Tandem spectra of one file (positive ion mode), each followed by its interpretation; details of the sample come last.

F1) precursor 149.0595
79.0544 48.0 C6H7+ loss of C3H2O2
84.0445 74.3
93.0699 13.5 C7H9+ loss of C2O2
102.0550 26.1
103.0542 100.0 C8H7+ loss of CH2O2
107.0491 72.9 C7H7O+ loss of C2H2O
130.0498 18.0
131.0490 29.6 C9H7O+ loss of H2O
137.0597 15.5
149.0597 15.6 C9H9O2+ precursor
Identity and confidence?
C9H9O2+; most likely C9H8O2 as [M+H]+. No structure assigned. Eluted at 34 s.

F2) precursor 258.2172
72.0811 3.9 C4H10N+
84.0809 3.4 C5H10N+
86.0965 2.5
100.0757 83.2 C5H10NO+
114.0914 11.0 C6H12NO+
128.1070 52.0 C7H14NO+
142.1227 10.9 C8H16NO+
171.1492 2.2
241.1909 5.5 C13H25N2O2+ loss of NH3
258.2174 100.0 C13H28N3O2+ precursor
Identity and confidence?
C13H28N3O2+; most likely C13H27N3O2 as [M+H]+. No structure assigned. Eluted at 34 s.
Ranked candidates for C13H27N3O2 [M+H]+: CCCC(=O)NCCCCNCCCNC(C)=O (in silico): 0.12 | CCCC(=O)NCCCNCCCCNC(C)=O (in silico): 0.07 | not listed: 0.81

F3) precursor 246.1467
86.0965 86.5 C5H12N+
87.0554 53.1 C3H7N2O+
114.0662 43.6 C4H8N3O+
116.0706 62.3 C5H10NO2+
141.1022 66.8 C7H13N2O+
166.0863 100.0 C9H12NO2+ loss of CH8N2O2
187.1078 55.4 C8H15N2O3+ loss of C2H5NO
200.1256 52.3
212.0918 95.9
229.1182 41.3 C10H17N2O4+ loss of NH3
Annotation?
C10H20N3O4+; most likely C10H19N3O4 as [M+H]+. No structure assigned. Likely class: Carboxylic acids and derivatives. Eluted at 36 s.

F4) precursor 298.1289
70.0655 22.2 C4H8N+
84.0809 27.5 C5H10N+
120.0807 50.3 C8H10N+
132.0808 21.9 C9H10N+
152.0569 18.5
216.1020 19.0 C13H14NO2+ loss of CH6O4
234.1125 94.6 C13H16NO3+ loss of CH2O2 + H2O
253.1544 21.0
262.1071 78.9 C14H16NO4+ loss of 2 H2O
280.1173 100.0 C14H18NO5+ loss of H2O
Annotation?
C14H20NO6+; most likely C14H19NO6 as [M+H]+. No structure assigned. Likely class: Carboxylic acids and derivatives. Eluted at 36 s.
Ranked candidates for C14H19NO6 [M+H]+: O=C(O)C(Cc1ccccc1)NCC1(O)OCC(O)C1O: 0.24 | O=C(O)C(Cc1ccccc1)NCC(=O)C(O)C(O)CO: 0.19 | not listed: 0.57

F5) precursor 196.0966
59.0496 3.7 C3H7O+
72.0810 3.7 C4H10N+
89.0598 7.4 C4H9O2+
96.0444 63.9 C5H6NO+
110.0600 3.5 C6H8NO+ loss of C4H6O2
134.0964 5.8 C9H12N+ loss of CH2O3
150.0549 6.0 C8H8NO2+ loss of C2H6O
150.0912 5.4 C9H12NO+ loss of CH2O2
178.0861 12.6 C10H12NO2+ loss of H2O
196.0966 100.0 C10H14NO3+ precursor
What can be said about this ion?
The ion is C10H14NO3+. Eluted at 37 s.

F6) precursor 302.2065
72.0811 20.8 C4H10N+
84.0809 47.8 C5H10N+
86.0965 40.1 C5H12N+
112.0757 64.8 C6H10NO+
116.0706 22.7 C5H10NO2+
130.0863 36.4 C6H12NO2+
185.1649 22.6 C10H21N2O+
202.1071 21.6 C9H16NO4+
227.1392 27.9 C11H19N2O3+ loss of C3H9NO
302.2077 100.0 C14H28N3O4+ precursor
Annotation?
C14H28N3O4+; most likely C14H27N3O4 as [M+H]+. No structure assigned. Eluted at 37 s.

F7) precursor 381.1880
72.0811 45.2 C4H10N+
74.0603 26.8 C3H8NO+
86.0966 44.2 C5H12N+
114.0914 86.9 C6H12NO+
116.0706 37.2 C5H10NO2+
128.1070 62.1 C7H14NO+
219.1340 63.6 C9H19N2O4+
243.1337 37.2 C11H19N2O4+
261.1443 100.0 C11H21N2O5+
297.1439 28.3 C14H21N2O5+ loss of CH8O4
Best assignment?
C15H29N2O9+; most likely C15H28N2O9 as [M+H]+. No structure assigned. Eluted at 37 s.

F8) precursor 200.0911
95.0491 7.2 C6H7O+
126.0914 13.1 C7H12NO+ loss of C2H2O3
136.0755 6.9 C8H10NO+ loss of CH2O2 + H2O
137.0598 6.9 C8H9O2+ loss of CH5NO2
154.0862 100.0 C8H12NO2+ loss of CH2O2
165.0547 8.5 C9H9O3+ loss of H2O + NH3
168.0404 15.0 C8H8O4+•
182.0811 33.4 C9H12NO3+ loss of H2O
183.0652 7.2 C9H11O4+ loss of NH3
200.0913 13.0 C9H14NO4+ precursor
Which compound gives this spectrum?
Best ion formula, uncertain: C9H14NO4+. Eluted at 41 s.

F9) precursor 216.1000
70.0654 12.5 C4H8N+
72.0811 17.2 C4H10N+
86.0965 9.1 C5H12N+
96.0444 26.5 C5H6NO+
116.0706 23.8 C5H10NO2+
121.0648 100.0 C8H9O+ loss of C3H6NNaO
169.0608 10.3
170.0618 5.0
170.1539 9.0
216.1025 29.2
What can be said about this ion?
The ion is C11H15NNaO2+. Another ion of the same compound would help confirm this. Eluted at 41 s.

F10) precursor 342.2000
70.0655 12.8 C4H8N+
72.0811 5.2 C4H10N+
84.0809 10.9 C5H10N+
86.0965 12.6 C5H12N+
95.0604 8.3 C5H7N2+
110.0713 62.4 C5H8N3+
116.0706 12.6 C5H10NO2+
156.0769 29.2 C6H10N3O2+
296.1964 24.3 C15H26N3O3+ loss of CH2O2
342.2031 100.0 C16H28N3O5+ precursor
Best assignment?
Best formula C16H27N3O5 as [M+H]+; not identified further. Eluted at 43 s.

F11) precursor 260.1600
83.0605 24.5 C4H7N2+
84.0445 47.5 C4H6NO+
86.0965 100.0 C5H12N+
101.0710 26.2 C4H9N2O+
129.0658 18.2 C5H9N2O2+
132.1019 69.6 C6H14NO2+
197.1284 65.0 C10H17N2O2+ loss of CH5NO2
214.1437 71.8
242.1505 55.6 C11H20N3O3+ loss of H2O
243.1337 39.8 C11H19N2O4+ loss of NH3
Annotation?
C11H22N3O4+; most likely C11H21N3O4 as [M+H]+. No structure assigned. Likely class: Carboxylic acids and derivatives. Eluted at 43 s.

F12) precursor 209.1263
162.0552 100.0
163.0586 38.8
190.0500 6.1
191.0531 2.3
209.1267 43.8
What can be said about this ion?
Unknown. Eluted at 46 s.

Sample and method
Organism: Homo sapiens
Acquired on: Q Exactive
Method: C18 positive ESI, Q Exactive
Extract: ethanol-water (9:1)
Clinical group: healthy
Material: feces
Title: Amerindians UrbanizationGradient
Repository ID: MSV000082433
